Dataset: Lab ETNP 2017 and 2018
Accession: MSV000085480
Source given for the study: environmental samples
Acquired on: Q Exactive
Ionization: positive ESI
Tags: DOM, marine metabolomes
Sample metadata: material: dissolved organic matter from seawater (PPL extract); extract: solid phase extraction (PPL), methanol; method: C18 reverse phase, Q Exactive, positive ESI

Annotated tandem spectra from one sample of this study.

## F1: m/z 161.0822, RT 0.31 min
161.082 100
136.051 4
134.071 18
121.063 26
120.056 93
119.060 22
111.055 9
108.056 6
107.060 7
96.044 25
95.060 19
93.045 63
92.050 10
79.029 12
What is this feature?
Composition C8H9N4+; not identified further.
Peak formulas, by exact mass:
79.029 = C4H3N2+ (loss of C4H6N2)
92.050 = C6H6N+ (loss of C2H3N3)
93.045 = C5H5N2+ (loss of C3H4N2)
95.060 = C5H7N2+ (loss of C3H2N2)
107.060 = C6H7N2+ (loss of C2H2N2)
108.056 = C5H6N3+ (loss of C3H3N)
119.060 = C7H7N2+ (loss of CH2N2)
120.056 = C6H6N3+ (loss of C2H3N)
121.063 = C6H7N3+•
134.071 = C7H8N3+ (loss of HCN)
161.082 = precursor

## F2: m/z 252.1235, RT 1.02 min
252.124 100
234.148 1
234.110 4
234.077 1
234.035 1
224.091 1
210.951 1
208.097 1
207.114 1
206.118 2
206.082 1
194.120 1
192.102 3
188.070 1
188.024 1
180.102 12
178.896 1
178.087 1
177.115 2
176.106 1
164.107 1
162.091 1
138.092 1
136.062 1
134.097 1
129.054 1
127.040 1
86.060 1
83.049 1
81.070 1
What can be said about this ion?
Composition C13H18NO4+; not identified further.
Peak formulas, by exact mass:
81.070 = C6H9+ (loss of C7H9NO4)
83.049 = C5H7O+ (loss of C8H11NO3)
86.060 = C4H8NO+ (loss of C9H10O3)
127.040 = C6H7O3+ (loss of C7H11NO)
129.054 = C6H9O3+ (loss of C7H9NO)
134.097 = C9H12N+ (loss of C4H6O4)
138.092 = C8H12NO+ (loss of C5H6O3)
162.091 = C10H12NO+ (loss of C3H6O3)
164.107 = C10H14NO+ (loss of C3H4O3)
176.106 = C11H14NO+ (loss of C2H4O3)
177.115 = C11H15NO+•
178.087 = C10H12NO2+ (loss of C3H6O2)
180.102 = C10H14NO2+ (loss of C3H4O2)
188.070 = C11H10NO2+ (loss of C2H8O2)
192.102 = C11H14NO2+ (loss of C2H4O2)
206.082 = C11H12NO3+ (loss of C2H6O)
206.118 = C12H16NO2+ (loss of CH2O2)
208.097 = C11H14NO3+ (loss of C2H4O)
224.091 = C11H14NO4+ (loss of C2H4)
252.124 = precursor

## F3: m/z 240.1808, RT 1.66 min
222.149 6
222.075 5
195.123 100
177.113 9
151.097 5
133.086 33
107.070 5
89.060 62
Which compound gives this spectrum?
Likely formula C10H22O5 ([M+NH4]+, ion C10H26NO5+). Class: Organooxygen compounds.
Peak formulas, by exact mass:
89.060 = C4H9O2+ (loss of C6H17NO3)
107.070 = C4H11O3+ (loss of C6H15NO2)
151.097 = C6H15O4+ (loss of C4H11NO)
177.113 = C8H17O4+ (loss of C2H9NO)
195.123 = C8H19O5+ (loss of C2H7N)
Candidates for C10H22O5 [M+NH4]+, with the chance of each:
3,6,9,12-Tetraoxatetradecan-1-ol, CCOCCOCCOCCOCCO, p=0.43
none of these, p=0.57

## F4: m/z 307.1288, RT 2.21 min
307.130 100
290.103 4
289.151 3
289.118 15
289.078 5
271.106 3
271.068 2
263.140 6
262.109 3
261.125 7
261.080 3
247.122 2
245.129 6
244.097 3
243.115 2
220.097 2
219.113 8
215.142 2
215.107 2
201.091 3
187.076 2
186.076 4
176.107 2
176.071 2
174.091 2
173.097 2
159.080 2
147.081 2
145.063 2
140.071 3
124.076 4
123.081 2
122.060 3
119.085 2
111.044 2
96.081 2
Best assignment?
Composition C15H19N2O5+; not identified further.
Peak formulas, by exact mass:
96.081 = C6H10N+
111.044 = C6H7O2+ (loss of C9H12N2O3)
119.085 = C9H11+ (loss of C6H8N2O5)
122.060 = C7H8NO+ (loss of C8H11NO4)
123.081 = C8H11O+ (loss of C7H8N2O4)
124.076 = C7H10NO+ (loss of C8H9NO4)
140.071 = C7H10NO2+ (loss of C8H9NO3)
147.081 = C10H11O+ (loss of C5H8N2O4)
159.080 = C11H11O+ (loss of C4H8N2O4)
173.097 = C12H13O+ (loss of C3H6N2O4)
174.091 = C11H12NO+ (loss of C4H7NO4)
176.071 = C10H10NO2+ (loss of C5H9NO3)
176.107 = C11H14NO+ (loss of C4H5NO4)
186.076 = C8H12NO4+ (loss of C7H7NO)
201.091 = C13H13O2+ (loss of C2H6N2O3)
215.107 = C14H15O2+ (loss of CH4N2O3)
219.113 = C12H15N2O2+ (loss of C3H4O3)
220.097 = C12H14NO3+ (loss of C3H5NO2)
244.097 = C14H14NO3+ (loss of CH5NO2)
245.129 = C14H17N2O2+ (loss of CH2O3)
247.122 = C14H17NO3+•
263.140 = C14H19N2O3+ (loss of CO2)
289.118 = C15H17N2O4+ (loss of H2O)
290.103 = C15H16NO5+ (loss of NH3)
307.130 = precursor

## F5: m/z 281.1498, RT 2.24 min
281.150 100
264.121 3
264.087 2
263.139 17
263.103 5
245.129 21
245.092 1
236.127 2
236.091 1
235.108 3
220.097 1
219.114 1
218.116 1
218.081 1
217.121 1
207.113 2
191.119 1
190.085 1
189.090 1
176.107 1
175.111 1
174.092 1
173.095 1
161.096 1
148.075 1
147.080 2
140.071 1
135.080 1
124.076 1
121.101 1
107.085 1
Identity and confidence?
Composition C14H21N2O4+; not identified further.
Peak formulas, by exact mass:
107.085 = C8H11+ (loss of C6H10N2O4)
121.101 = C9H13+ (loss of C5H8N2O4)
124.076 = C7H10NO+ (loss of C7H11NO3)
135.080 = C9H11O+ (loss of C5H10N2O3)
140.071 = C7H10NO2+ (loss of C7H11NO2)
147.080 = C10H11O+ (loss of C4H10N2O3)
148.075 = C9H10NO+ (loss of C5H11NO3)
161.096 = C11H13O+ (loss of C3H8N2O3)
174.092 = C11H12NO+ (loss of C3H9NO3)
176.107 = C11H14NO+ (loss of C3H7NO3)
189.090 = C12H13O2+ (loss of C2H8N2O2)
191.119 = C11H15N2O+ (loss of C3H6O3)
207.113 = C11H15N2O2+ (loss of C3H6O2)
218.081 = C12H12NO3+ (loss of C2H9NO)
219.114 = C12H15N2O2+ (loss of C2H6O2)
220.097 = C12H14NO3+ (loss of C2H7NO)
235.108 = C12H15N2O3+ (loss of C2H6O)
236.091 = C12H14NO4+ (loss of C2H7N)
245.129 = C14H17N2O2+ (loss of 2 H2O)
263.139 = C14H19N2O3+ (loss of H2O)
281.150 = precursor
Candidates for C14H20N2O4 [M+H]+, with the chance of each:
NCCCC(NC(Cc1ccccc1)C(=O)O)C(=O)O, p=0.15
2,5-bis(propylamino)terephthalic acid, CCCNc1cc(C(=O)O)c(NCCC)cc1C(=O)O, p=0.09
none of these, p=0.76

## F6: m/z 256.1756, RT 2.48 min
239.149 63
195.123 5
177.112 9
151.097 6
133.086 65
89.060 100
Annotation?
pentaethylene glycol, OCCOCCOCCOCCOCCO; C10H22O6, [M+NH4]+. No standard was run. Class: Organooxygen compounds.
Peak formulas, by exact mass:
89.060 = C4H9O2+ (loss of C6H17NO4)
133.086 = C6H13O3+ (loss of C4H13NO3)
151.097 = C6H15O4+ (loss of C4H11NO2)
177.112 = C8H17O4+ (loss of C2H9NO2)
195.123 = C8H19O5+ (loss of C2H7NO)
239.149 = C10H23O6+ (loss of NH3)
Candidates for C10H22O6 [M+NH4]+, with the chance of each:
pentaethylene glycol, OCCOCCOCCOCCOCCO, p=0.91
none of these, p=0.09

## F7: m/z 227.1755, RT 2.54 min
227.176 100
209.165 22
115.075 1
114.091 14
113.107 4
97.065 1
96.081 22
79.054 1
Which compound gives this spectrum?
Composition C12H23N2O2+; not identified further.
Peak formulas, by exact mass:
79.054 = C6H7+ (loss of C6H16N2O2)
96.081 = C6H10N+ (loss of C6H13NO2)
97.065 = C6H9O+ (loss of C6H14N2O)
113.107 = C6H13N2+ (loss of C6H10O2)
114.091 = C6H12NO+ (loss of C6H11NO)
115.075 = C6H11O2+ (loss of C6H12N2)
209.165 = C12H21N2O+ (loss of H2O)
227.176 = precursor

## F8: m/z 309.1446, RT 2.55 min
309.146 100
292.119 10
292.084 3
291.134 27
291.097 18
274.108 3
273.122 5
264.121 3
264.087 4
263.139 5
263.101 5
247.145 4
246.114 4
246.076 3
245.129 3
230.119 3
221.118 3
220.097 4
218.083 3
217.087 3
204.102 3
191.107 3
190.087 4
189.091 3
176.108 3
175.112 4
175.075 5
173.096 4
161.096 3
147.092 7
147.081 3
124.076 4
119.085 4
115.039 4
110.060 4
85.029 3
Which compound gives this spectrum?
Composition C15H21N2O5+; not identified further.
Peak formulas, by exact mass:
85.029 = C4H5O2+
110.060 = C6H8NO+ (loss of C9H13NO4)
115.039 = C5H7O3+ (loss of C10H14N2O2)
119.085 = C9H11+ (loss of C6H10N2O5)
124.076 = C7H10NO+ (loss of C8H11NO4)
147.081 = C10H11O+ (loss of C5H10N2O4)
147.092 = C9H11N2+ (loss of C6H10O5)
161.096 = C11H13O+ (loss of C4H8N2O4)
173.096 = C12H13O+ (loss of C3H8N2O4)
175.075 = C11H11O2+ (loss of C4H10N2O3)
175.112 = C12H15O+ (loss of C3H6N2O4)
176.108 = C11H14NO+ (loss of C4H7NO4)
189.091 = C12H13O2+ (loss of C3H8N2O3)
190.087 = C11H12NO2+ (loss of C4H9NO3)
191.107 = C12H15O2+ (loss of C3H6N2O3)
204.102 = C12H14NO2+ (loss of C3H7NO3)
217.087 = C13H13O3+ (loss of C2H8N2O2)
220.097 = C12H14NO3+ (loss of C3H7NO2)
221.118 = C13H17O3+ (loss of C2H4N2O2)
245.129 = C14H17N2O2+ (loss of CH2O2 + H2O)
246.076 = C13H12NO4+ (loss of C2H9NO)
246.114 = C14H16NO3+ (loss of CH5NO2)
247.145 = C14H19N2O2+ (loss of CH2O3)
263.139 = C14H19N2O3+ (loss of CH2O2)
264.087 = C13H14NO5+ (loss of C2H7N)
274.108 = C15H16NO4+ (loss of H2O + NH3)
291.134 = C15H19N2O4+ (loss of H2O)
292.119 = C15H18NO5+ (loss of NH3)
309.146 = precursor

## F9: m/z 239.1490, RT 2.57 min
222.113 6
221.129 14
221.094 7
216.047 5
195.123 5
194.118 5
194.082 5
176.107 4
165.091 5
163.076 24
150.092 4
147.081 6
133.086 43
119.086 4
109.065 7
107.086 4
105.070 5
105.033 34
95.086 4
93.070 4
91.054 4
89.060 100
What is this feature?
Likely formula C10H22O6 ([M+H]+, ion C10H23O6+).
Peak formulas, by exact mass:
89.060 = C4H9O2+ (loss of C6H14O4)
91.054 = C7H7+ (loss of C3H16O6)
93.070 = C7H9+ (loss of C3H14O6)
95.086 = C7H11+ (loss of C3H12O6)
105.033 = C7H5O+ (loss of C3H18O5)
105.070 = C8H9+ (loss of C2H14O6)
107.086 = C8H11+ (loss of C2H12O6)
109.065 = C7H9O+ (loss of C3H14O5)
119.086 = C9H11+ (loss of CH12O6)
133.086 = C6H13O3+ (loss of C4H10O3)
195.123 = C8H19O5+ (loss of C2H4O)
Candidates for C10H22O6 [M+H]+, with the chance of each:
pentaethylene glycol, OCCOCCOCCOCCOCCO, p=0.43
none of these, p=0.57

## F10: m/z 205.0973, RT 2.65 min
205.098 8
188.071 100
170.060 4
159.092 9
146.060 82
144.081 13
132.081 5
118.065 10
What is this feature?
[M+H]+, C11H12N2O2, NC(Cc1c[nH]c2ccccc12)C(=O)O, Tryptophan [level 2] Could also be O=C(O)CNCc1c[nH]c2ccccc12. (Organoheterocyclic compounds / Indoles and derivatives).
Peak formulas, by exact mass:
118.065 = C8H8N+ (loss of C3H5NO2)
132.081 = C9H10N+ (loss of C2H3NO2)
144.081 = C10H10N+ (loss of CH3NO2)
146.060 = C9H8NO+ (loss of C2H5NO)
159.092 = C10H11N2+ (loss of CH2O2)
170.060 = C11H8NO+ (loss of H2O + NH3)
188.071 = C11H10NO2+ (loss of NH3)
205.098 = precursor

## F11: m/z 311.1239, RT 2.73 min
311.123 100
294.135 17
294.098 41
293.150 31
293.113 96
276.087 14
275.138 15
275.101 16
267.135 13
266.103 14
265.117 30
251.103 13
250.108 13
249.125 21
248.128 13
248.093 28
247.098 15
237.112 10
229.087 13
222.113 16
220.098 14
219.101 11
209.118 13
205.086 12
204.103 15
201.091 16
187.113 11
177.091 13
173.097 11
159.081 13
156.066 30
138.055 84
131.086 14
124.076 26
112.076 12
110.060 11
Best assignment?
Composition C14H19N2O6+; not identified further.
Peak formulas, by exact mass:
110.060 = C6H8NO+
112.076 = C6H10NO+ (loss of C8H9NO5)
124.076 = C7H10NO+ (loss of C7H9NO5)
131.086 = C10H11+ (loss of C4H8N2O6)
138.055 = C7H8NO2+ (loss of C7H11NO4)
156.066 = C7H10NO3+ (loss of C7H9NO3)
159.081 = C11H11O+ (loss of C3H8N2O5)
173.097 = C12H13O+ (loss of C2H6N2O5)
177.091 = C11H13O2+ (loss of C3H6N2O4)
187.113 = C13H15O+ (loss of CH4N2O5)
201.091 = C13H13O2+ (loss of CH6N2O4)
204.103 = C12H14NO2+ (loss of C2H5NO4)
205.086 = C12H13O3+ (loss of C2H6N2O3)
209.118 = C12H17O3+ (loss of C2H2N2O3)
219.101 = C13H15O3+ (loss of CH4N2O3)
220.098 = C12H14NO3+ (loss of C2H5NO3)
222.113 = C12H16NO3+ (loss of C2H3NO3)
237.112 = C13H17O4+ (loss of CH2N2O2)
248.093 = C13H14NO4+ (loss of CH5NO2)
250.108 = C13H16NO4+ (loss of CH3NO2)
251.103 = C12H15N2O4+ (loss of C2H4O2)
266.103 = C13H16NO5+ (loss of CH3NO)
267.135 = C13H19N2O4+ (loss of CO2)
276.087 = C14H14NO5+ (loss of H2O + NH3)
293.113 = C14H17N2O5+ (loss of H2O)
294.098 = C14H16NO6+ (loss of NH3)
311.123 = precursor

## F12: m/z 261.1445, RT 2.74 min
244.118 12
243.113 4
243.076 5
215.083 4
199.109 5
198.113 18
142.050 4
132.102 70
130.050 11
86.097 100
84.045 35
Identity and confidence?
C11H20N2O5, seen as [M+H]+. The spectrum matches gamma-Glutamylleucine, CC(C)CC(NC(=O)CCC(N)C(=O)O)C(=O)O (MSI level 2). Stereochemistry is not determined. Class: Carboxylic acids and derivatives.
Peak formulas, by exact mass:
84.045 = C4H6NO+ (loss of C7H15NO4)
86.097 = C5H12N+ (loss of C6H9NO5)
130.050 = C5H8NO3+ (loss of C6H13NO2)
132.102 = C6H14NO2+ (loss of C5H7NO3)
142.050 = C6H8NO3+ (loss of C5H13NO2)
198.113 = C10H16NO3+ (loss of CH5NO2)
244.118 = C11H18NO5+ (loss of NH3)
